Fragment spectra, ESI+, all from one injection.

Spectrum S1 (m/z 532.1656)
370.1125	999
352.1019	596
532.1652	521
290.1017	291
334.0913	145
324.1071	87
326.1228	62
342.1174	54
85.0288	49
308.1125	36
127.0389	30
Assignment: The ion is C22H30NO14+. Confidence 0.94. It comes off at 1.9 min.
Fragment ions: 85.0288 C4H5O2+; 290.1017 C15H16NO5+; 324.1071 C15H18NO7+; 326.1228 C15H20NO7+; 334.0913 C16H16NO7+; 342.1174 C15H20NO8+; 352.1019 C16H18NO8+; 370.1125 C16H20NO9+; 532.1652 precursor

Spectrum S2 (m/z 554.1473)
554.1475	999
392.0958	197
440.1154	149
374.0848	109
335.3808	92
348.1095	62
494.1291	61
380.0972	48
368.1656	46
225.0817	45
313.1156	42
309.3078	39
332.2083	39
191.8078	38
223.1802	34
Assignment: The ion is C22H29NNaO14+. This ion alone may not settle the call. Confidence 0.92. It comes off at 1.9 min.
Fragment ions: 313.1156 C14H19NO7+•; 374.0848 C16H17NNaO8+; 380.0972 C17H18NO9+; 392.0958 C16H19NNaO9+; 440.1154 C17H23NNaO11+; 554.1475 precursor

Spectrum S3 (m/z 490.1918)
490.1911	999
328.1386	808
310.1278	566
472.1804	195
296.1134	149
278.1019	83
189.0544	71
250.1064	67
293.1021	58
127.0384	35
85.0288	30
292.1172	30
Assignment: The ion is C21H32NO12+. Confidence 0.97. It comes off at 1.9 min.
Fragment ions: 127.0384 C6H7O3+; 189.0544 C11H9O3+; 250.1064 C13H16NO4+; 278.1019 C14H16NO5+; 293.1021 C15H17O6+; 296.1134 C14H18NO6+; 310.1278 C15H20NO6+; 328.1386 C15H22NO7+; 472.1804 C21H30NO11+ loss of H2O; 490.1911 precursor

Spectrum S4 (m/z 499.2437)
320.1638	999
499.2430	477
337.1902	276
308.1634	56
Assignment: Ion C27H35N2O7+, likely [M+H]+ of C27H34N2O7; structure open. Confidence 0.99. It comes off at 1.9 min.
Fragment ions: 308.1634 C20H22NO2+; 320.1638 C21H22NO2+; 337.1902 C21H25N2O2+; 499.2430 precursor

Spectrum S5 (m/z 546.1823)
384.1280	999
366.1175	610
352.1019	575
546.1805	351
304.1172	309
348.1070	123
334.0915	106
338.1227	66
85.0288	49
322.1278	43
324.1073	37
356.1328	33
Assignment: Formula only (level 4): ion C23H32NO14+; adduct uncertain. It comes off at 1.9 min.
Fragment ions: 85.0288 C4H5O2+; 304.1172 C16H18NO5+; 322.1278 C16H20NO6+; 334.0915 C16H16NO7+; 338.1227 C16H20NO7+; 348.1070 C17H18NO7+; 352.1019 C16H18NO8+; 366.1175 C17H20NO8+; 384.1280 C17H22NO9+; 546.1805 precursor

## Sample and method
Source: Catharanthus roseus
Mass spectrometer: Orbitrap Fusion
Study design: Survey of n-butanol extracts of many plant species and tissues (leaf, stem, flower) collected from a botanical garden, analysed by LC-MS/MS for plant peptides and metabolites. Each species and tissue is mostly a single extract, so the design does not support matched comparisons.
Setting: botanical garden, adult live plants
Material: flower
Study: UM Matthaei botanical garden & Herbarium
